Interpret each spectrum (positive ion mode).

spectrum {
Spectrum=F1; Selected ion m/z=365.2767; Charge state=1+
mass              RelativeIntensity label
57.0701           0.04              C4H9+
58.0654           0.01              C3H8N+
67.0544           0.01
69.0699           0.01
71.0854           0.02              C5H11+
81.0699           0.01              C6H9+
95.0854           0.02              C7H11+
109.1012          0.02              C8H13+
126.0526          0.23              C4H9NNaO2+
240.2322          0.18              C15H30NO+ (C4H8NNaO2 lost)
262.2140          0.17              C15H29NNaO+ (C4H9NO2 lost)
307.2716          0.22              C17H36N2NaO+ (C2H2O2 lost)
324.0823          0.01
365.2769          1.00              C19H38N2NaO3+ (precursor)
}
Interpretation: [M+Na]+ of C19H38N2O3: Lauramidopropyl betaine, CCCCCCCCCCCC(=O)NCCC[N+](C)(C)CC(=O)[O-], or an isomer much like it. Confidence 0.93. RT = 2.7 min.
Structure candidates for C19H38N2O3 [M+Na]+, most likely first: Lauramidopropyl betaine, CCCCCCCCCCCC(=O)NCCC[N+](C)(C)CC(=O)[O-] (0.93); other (0.07)

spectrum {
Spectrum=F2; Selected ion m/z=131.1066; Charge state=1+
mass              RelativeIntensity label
55.0545           0.32              C4H7+ (C3H8O2 lost)
57.0336           0.30              C3H5O+ (C4H10O lost)
67.0543           0.46              C5H7+ (C2H8O2 lost)
69.0700           0.52              C5H9+ (C2H6O2 lost)
71.0490           0.23              C4H7O+ (C3H8O lost)
85.0282           0.19
85.0476           0.37
85.0759           0.11
89.0597           1.00
91.0541           0.96
95.0855           0.54              C7H11+ (2 H2O lost)
103.0542          0.73
116.0620          0.11
131.1068          0.19              C7H15O2+ (precursor)
}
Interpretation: Ion C7H15O2+, likely [M+H]+ of C7H14O2; structure open. Confidence 0.96. RT = 0.1 min.
Structure candidates for C7H14O2 [M+H]+, most likely first: Heptanoate, CCCCCCC(=O)O (0.45); other (0.55)

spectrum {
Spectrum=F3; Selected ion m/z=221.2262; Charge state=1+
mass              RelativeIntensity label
55.0545           0.26              C4H7+ (C12H22 lost)
57.0702           0.22              C4H9+ (C12H20 lost)
67.0543           0.76              C5H7+ (C11H22 lost)
69.0699           0.30              C5H9+ (C11H20 lost)
79.0542           0.20              C6H7+ (C10H22 lost)
81.0699           0.87              C6H9+ (C10H20 lost)
83.0855           0.26              C6H11+ (C10H18 lost)
91.0540           0.21
93.0699           0.23              C7H9+ (C9H20 lost)
95.0855           1.00              C7H11+ (C9H18 lost)
105.0700          0.20
109.1012          0.53              C8H13+ (C8H16 lost)
119.0854          0.23
133.1009          0.17
}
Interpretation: Composition C16H29+; not identified further. Confidence 1.00. RT = 0.1 min

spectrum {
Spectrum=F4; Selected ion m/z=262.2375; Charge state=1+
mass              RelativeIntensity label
56.0498           0.06              C3H6N+
57.0699           0.05              C4H9+
58.0652           0.04              C3H8N+
74.0599           0.14              C3H8NO+ (C11H24O2 lost)
81.0702           0.03              C6H9+ (C8H23NO3 lost)
88.0756           0.26              C4H10NO+ (C10H22O2 lost)
115.1559          0.04
118.0861          0.05              C5H12NO2+ (C9H20O lost)
122.0813          0.06              C4H12NO3+ (C10H20 lost)
145.1737          0.04
214.2163          0.42              C13H28NO+ (CH4O2 lost)
262.2379          1.00              C14H32NO3+ (precursor)
}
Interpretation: Composition C14H32NO3+; not identified further. Confidence 0.98. RT = 2.6 min

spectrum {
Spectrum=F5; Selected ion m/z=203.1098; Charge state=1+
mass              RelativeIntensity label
55.0545           0.44              C4H7+ (C6H12O2S lost)
67.0543           0.60              C5H7+ (C5H12O2S lost)
77.0053           0.52              C2H5OS+ (C8H14O lost)
79.0539           0.18              C6H7+ (C4H12O2S lost)
81.0699           0.15              C6H9+ (C4H10O2S lost)
83.0856           0.20              C6H11+ (C4H8O2S lost)
95.0158           1.00              C2H7O2S+ (C8H12 lost)
97.1012           0.44              C7H13+ (C3H6O2S lost)
107.0855          0.29              C8H11+ (C2H8O2S lost)
109.1012          0.30              C8H13+ (C2H6O2S lost)
125.0960          0.45              C8H13O+ (C2H6OS lost)
161.0625          0.26              C7H13O2S+ (C3H6 lost)
185.0990          0.23              C10H17OS+ (H2O lost)
203.1078          0.14              C10H19O2S+ (precursor)
}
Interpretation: Composition C10H19O2S+; not identified further. Confidence 0.98. RT = 2.2 min

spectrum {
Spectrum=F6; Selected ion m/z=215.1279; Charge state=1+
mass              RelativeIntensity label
55.0544           0.07              C4H7+ (C7H12O4 lost)
57.0338           0.16              C3H5O+ (C8H14O3 lost)
67.0543           0.27              C5H7+ (C6H12O4 lost)
69.0699           0.11              C5H9+ (C6H10O4 lost)
72.0807           0.08
81.0699           0.22              C6H9+ (C5H10O4 lost)
93.0698           0.07              C7H9+ (C4H10O4 lost)
95.0855           1.00              C7H11+ (C4H8O4 lost)
105.0698          0.08              C8H9+ (C3H10O4 lost)
109.1012          0.10              C8H13+ (C3H6O4 lost)
133.1010          0.10              C10H13+ (CH6O4 lost)
141.0911          0.09              C8H13O2+ (C3H6O2 lost)
192.0199          0.07
215.1257          0.31              C11H19O4+ (precursor)
}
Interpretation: Composition C11H19O4+; not identified further. Confidence 0.99. RT = 2.1 min

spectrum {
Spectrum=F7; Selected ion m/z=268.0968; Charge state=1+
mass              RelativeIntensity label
57.0701           0.01
136.0617          0.03
156.0805          0.01
184.1120          0.33              C13H14N+ (C3O3 lost)
196.1120          0.01
212.1068          0.28              C14H14NO+ (C2O2 lost)
240.1017          0.01
268.0967          1.00              C16H14NO3+ (precursor)
}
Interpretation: Composition C16H14NO3+; not identified further. May be an in-source fragment. Confidence 1.00. RT = 2.8 min

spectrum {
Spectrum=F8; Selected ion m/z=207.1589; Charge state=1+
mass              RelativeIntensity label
55.0546           0.06              C4H7+ (C6H16O4 lost)
59.0493           0.12              C3H7O+ (C7H16O3 lost)
67.0544           0.12              C5H7+ (C5H16O4 lost)
73.0648           1.00              C4H9O+ (C6H14O3 lost)
79.0543           0.09              C6H7+ (C4H16O4 lost)
81.0699           0.12              C6H9+ (C4H14O4 lost)
91.0541           0.12              C7H7+ (C3H16O4 lost)
93.0699           0.13              C7H9+ (C3H14O4 lost)
95.0855           0.12              C7H11+ (C3H12O4 lost)
105.0699          0.08              C8H9+ (C2H14O4 lost)
109.1012          0.07              C8H13+ (C2H10O4 lost)
115.9639          0.09
133.1013          0.07
147.1168          0.10
}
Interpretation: Ion C10H23O4+, likely [M+H]+ of C10H22O4; structure open. Confidence 0.96. RT = 2.4 min

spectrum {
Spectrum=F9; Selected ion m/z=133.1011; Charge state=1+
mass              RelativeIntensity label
55.0180           0.05
56.9650           0.16
78.9968           0.05
79.0542           0.06              C6H7+ (C4H6 lost)
86.0963           0.05
87.0997           0.28
88.0215           0.06
91.0542           0.43              C7H7+ (C3H6 lost)
97.0073           0.06
99.0032           0.07
105.0699          1.00              C8H9+ (C2H4 lost)
123.0229          0.06
131.0852          0.05
133.1011          0.44              C10H13+ (precursor)
}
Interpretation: Composition C10H13+; not identified further. Confidence 1.00. RT = 0.8 min

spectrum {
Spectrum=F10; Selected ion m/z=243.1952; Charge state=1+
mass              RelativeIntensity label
55.0545           0.32              C4H7+ (C10H20O3 lost)
57.0702           0.24              C4H9+ (C10H18O3 lost)
67.0544           0.51              C5H7+ (C9H20O3 lost)
69.0700           0.27              C5H9+ (C9H18O3 lost)
81.0699           0.78              C6H9+ (C8H18O3 lost)
91.0541           0.24              C7H7+ (C7H20O3 lost)
93.0699           0.20              C7H9+ (C7H18O3 lost)
95.0856           1.00              C7H11+ (C7H16O3 lost)
105.0699          0.22              C8H9+ (C6H18O3 lost)
109.1012          0.26              C8H13+ (C6H14O3 lost)
113.0598          0.22
123.1171          0.24              C9H15+ (C5H12O3 lost)
133.1012          0.21              C10H13+ (C4H14O3 lost)
214.9244          0.20
}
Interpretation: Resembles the [M+H]+ spectrum of FA 18:2;O (m/z 297.2424); the precursor differs by -C4H6. Likely C14H26O3, observed as [M+H]+. Treat the relationship as a lead only. RT = 1.7 min

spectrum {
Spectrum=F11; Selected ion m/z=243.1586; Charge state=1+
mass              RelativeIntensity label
55.0546           0.40              C4H7+ (C9H16O4 lost)
67.0543           0.72              C5H7+ (C8H16O4 lost)
69.0700           0.31              C5H9+ (C8H14O4 lost)
81.0698           0.94              C6H9+ (C7H14O4 lost)
83.0855           0.32              C6H11+ (C7H12O4 lost)
93.0699           0.28              C7H9+ (C6H14O4 lost)
95.0856           1.00              C7H11+ (C6H12O4 lost)
97.1011           0.27              C7H13+ (C6H10O4 lost)
105.0698          0.30              C8H9+ (C5H14O4 lost)
109.1015          0.46              C8H13+ (C5H10O4 lost)
113.0598          0.31              C6H9O2+ (C7H14O2 lost)
119.0856          0.35              C9H11+ (C4H12O4 lost)
123.0802          0.27              C8H11O+ (C5H12O3 lost)
123.1170          0.28              C9H15+ (C4H8O4 lost)
}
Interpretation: Ion C13H23O4+, likely [M+H]+ of C13H22O4; structure open. Confidence 0.82. RT = 1.1 min

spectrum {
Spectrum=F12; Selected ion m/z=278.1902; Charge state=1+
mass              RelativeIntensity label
84.0807           0.10              C5H10N+ (C15H14 lost)
91.0542           0.43              C7H7+ benzyl/tropylium
105.0699          0.33              C8H9+ (C12H15N lost)
117.0698          0.31              C9H9+ (C11H15N lost)
129.0698          0.05              C10H9+ (C10H15N lost)
155.0854          0.09              C12H11+ (C8H13N lost)
178.0776          0.05              C14H10+•
179.0855          0.06              C14H11+ (C6H13N lost)
191.0854          0.20              C15H11+ (C5H13N lost)
203.0855          0.04
205.1012          0.10              C16H13+ (piece *C=C1c2ccccc2CCc2ccccc21)
218.1089          0.11              C17H14+•
233.1324          0.28              C18H17+ (C2H7N lost)
278.1902          1.00              C20H24N+ (precursor)
}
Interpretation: Neutral formula C20H23N ([M+H]+); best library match Amitriptyline, SMILES CN(C)CCC=C1c2ccccc2CCc2ccccc21. A positional isomer or stereoisomer could give the same spectrum. RT = 2.6 min

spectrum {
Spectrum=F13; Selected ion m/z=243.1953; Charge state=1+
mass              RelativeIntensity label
55.0545           0.29              C4H7+ (C10H20O3 lost)
57.0700           0.23              C4H9+ (C10H18O3 lost)
67.0544           0.56              C5H7+ (C9H20O3 lost)
81.0698           0.70              C6H9+ (C8H18O3 lost)
83.0852           0.23              C6H11+ (C8H16O3 lost)
93.0698           0.19              C7H9+ (C7H18O3 lost)
95.0854           1.00              C7H11+ (C7H16O3 lost)
105.0696          0.20              C8H9+ (C6H18O3 lost)
107.0851          0.19              C8H11+ (C6H16O3 lost)
109.1011          0.25              C8H13+ (C6H14O3 lost)
113.0593          0.18
119.0853          0.19              C9H11+ (C5H16O3 lost)
123.1165          0.21              C9H15+ (C5H12O3 lost)
142.9814          0.19
}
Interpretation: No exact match. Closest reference: FA 18:2;O ([M+H]+ 297.2424), shifted by -54.0470 (-C4H6). So [M+H]+ of C14H26O3. The formula is firmer than the structure. RT = 1.3 min

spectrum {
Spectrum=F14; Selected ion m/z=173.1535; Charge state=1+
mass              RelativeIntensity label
55.0545           0.27              C4H7+ (C6H14O2 lost)
57.0337           0.18              C3H5O+ (C7H16O lost)
57.0701           0.16              C4H9+ (C6H12O2 lost)
67.0543           0.52              C5H7+ (C5H14O2 lost)
69.0699           0.31              C5H9+ (C5H12O2 lost)
71.0491           0.45              C4H7O+ (C6H14O lost)
71.0855           0.14              C5H11+ (C5H10O2 lost)
81.0699           0.61              C6H9+ (C4H12O2 lost)
91.0541           0.13
93.0698           0.11              C7H9+ (C3H12O2 lost)
95.0855           1.00              C7H11+ (C3H10O2 lost)
99.0441           0.13
109.1012          0.12              C8H13+ (C2H8O2 lost)
131.0855          0.21
}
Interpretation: Composition C10H21O2+; not identified further. Confidence 1.00. RT = 0.2 min

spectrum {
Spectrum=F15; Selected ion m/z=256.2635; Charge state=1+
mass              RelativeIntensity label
55.0544           0.07              C4H7+
57.0701           0.13              C4H9+ (C12H25NO lost)
67.0542           0.08              C5H7+ (C11H27NO lost)
69.0699           0.07              C5H9+ (C11H25NO lost)
71.0854           0.03              C5H11+ (C11H23NO lost)
81.0698           0.07              C6H9+ (C10H25NO lost)
83.0853           0.03              C6H11+ (C10H23NO lost)
88.0758           0.12              C4H10NO+ (C12H24 lost)
95.0853           0.12              C7H11+ (C9H23NO lost)
97.1012           0.06              C7H13+ (C9H21NO lost)
102.0912          0.08              C5H12NO+ (C11H22 lost)
109.1012          0.07              C8H13+ (C8H21NO lost)
196.1415          0.03
256.2636          1.00              C16H34NO+ (precursor)
}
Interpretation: Composition C16H34NO+; not identified further. Confidence 1.00. RT = 2.9 min

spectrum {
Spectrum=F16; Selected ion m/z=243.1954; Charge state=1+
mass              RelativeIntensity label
55.0545           0.34              C4H7+ (C10H20O3 lost)
57.0701           0.30              C4H9+ (C10H18O3 lost)
67.0544           0.71              C5H7+ (C9H20O3 lost)
69.0699           0.28              C5H9+ (C9H18O3 lost)
79.0541           0.33              C6H7+ (C8H20O3 lost)
81.0698           0.86              C6H9+ (C8H18O3 lost)
83.0854           0.30              C6H11+ (C8H16O3 lost)
91.0541           0.28              C7H7+ (C7H20O3 lost)
95.0856           1.00              C7H11+ (C7H16O3 lost)
109.1011          0.30              C8H13+ (C6H14O3 lost)
113.0598          0.24              C6H9O2+ (C8H18O lost)
123.0802          0.24              C8H11O+ (C6H16O2 lost)
123.1165          0.29              C9H15+ (C5H12O3 lost)
133.1013          0.23              C10H13+ (C4H14O3 lost)
}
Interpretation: Ion C14H27O3+, likely [M+H]+ of C14H26O3; structure open. Confidence 0.93. RT = 0.7 min

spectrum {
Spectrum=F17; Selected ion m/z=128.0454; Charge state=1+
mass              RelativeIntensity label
55.0546           0.04
56.0498           0.01
57.0450           1.00              C2H5N2+ (C2HNO2 lost)
82.0651           0.28
83.0492           0.02
83.0855           0.02
86.0601           0.03
100.0507          0.01
100.0757          0.08
110.0600          0.04
128.0453          0.56              C4H6N3O2+ (precursor)
}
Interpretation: Ion C4H6N3O2+, likely [M+H]+ of C4H5N3O2; structure open. Confidence 1.00. RT = 0.7 min.
Structure candidates for C4H5N3O2 [M+H]+, most likely first: 5-Aminouracil, Nc1c[nH]c(=O)[nH]c1=O (0.09); 5-imino-1-methylimidazolidine-2,4-dione, CN1C(=N)C(=O)NC1=O (0.09); 6-Azathymine, Cc1n[nH]c(=O)[nH]c1=O (0.05); 2-methyliminoimidazolidine-4,5-dione, CN=C1NC(=O)C(=O)N1 (0.04); other (0.73)

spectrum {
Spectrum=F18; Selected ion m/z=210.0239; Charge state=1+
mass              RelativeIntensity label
67.0542           0.05              C5H7+ (CClF2N3O lost)
80.9450           0.12
98.9555           0.08
112.9709          0.11
116.9661          0.37
130.9818          0.83
133.9662          0.04
142.9818          0.06              C2H2ClF2N2O+ (C4H5N lost)
144.9977          0.05              C2H4ClF2N2O+ (C4H3N lost)
154.9818          0.11              C3H2ClF2N2O+ (C3H5N lost)
156.9974          1.00              C3H4ClF2N2O+ (C3H3N lost)
168.9974          0.73              C4H4ClF2N2O+ (C2H3N lost)
186.9650          0.06
187.0078          0.17
}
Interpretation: The ion is best explained as C6H7ClF2N3O+. RT = 0.4 min

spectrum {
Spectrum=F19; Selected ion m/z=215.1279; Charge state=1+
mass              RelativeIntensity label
55.0545           0.10              C4H7+ (C7H12O4 lost)
57.0338           0.15              C3H5O+ (C8H14O3 lost)
57.0700           0.07              C4H9+ (C7H10O4 lost)
67.0543           0.25              C5H7+ (C6H12O4 lost)
69.0700           0.11              C5H9+ (C6H10O4 lost)
81.0699           0.18              C6H9+ (C5H10O4 lost)
91.0542           0.08              C7H7+ (C4H12O4 lost)
93.0698           0.08              C7H9+ (C4H10O4 lost)
95.0855           1.00              C7H11+ (C4H8O4 lost)
105.0698          0.09              C8H9+ (C3H10O4 lost)
109.1011          0.10              C8H13+ (C3H6O4 lost)
133.1011          0.08              C10H13+ (CH6O4 lost)
141.0909          0.08              C8H13O2+ (C3H6O2 lost)
215.1261          0.29              C11H19O4+ (precursor)
}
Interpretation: Composition C11H19O4+; not identified further. Confidence 0.99. RT = 1.6 min

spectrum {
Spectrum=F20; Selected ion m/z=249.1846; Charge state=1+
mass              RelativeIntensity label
55.0546           0.11              C4H7+ (C12H18O2 lost)
57.0701           0.34              C4H9+ (C12H16O2 lost)
67.0543           0.39              C5H7+ (C11H18O2 lost)
69.0700           0.15              C5H9+ (C11H16O2 lost)
79.0542           0.14              C6H7+ (C10H18O2 lost)
81.0698           0.38              C6H9+ (C10H16O2 lost)
91.0542           0.11              C7H7+ (C9H18O2 lost)
93.0699           0.15              C7H9+ (C9H16O2 lost)
95.0855           0.45              C7H11+ (C9H14O2 lost)
105.0699          0.12              C8H9+ (C8H16O2 lost)
109.1011          0.23              C8H13+ (C8H12O2 lost)
137.0596          0.10              C8H9O2+ (C8H16 lost)
193.1221          0.39              C12H17O2+ (C4H8 lost)
249.1848          1.00              C16H25O2+ (precursor)
}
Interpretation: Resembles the [M+H]+ spectrum of b-Caryophyllene oxide (C=C1CCC2OC2(C)CCC2C1CC2(C)C, m/z 221.1900); the precursor differs by +CO. Likely C16H24O2, observed as [M+H]+. The formula is firmer than the structure. RT = 0.1 min

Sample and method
Acquired on: Q Exactive
Study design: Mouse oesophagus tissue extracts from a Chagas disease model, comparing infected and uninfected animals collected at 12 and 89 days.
Run type: blank
Method: Q Exactive, positive mode, ddMS2
Project: Mice GIMap Oesophagus Positive
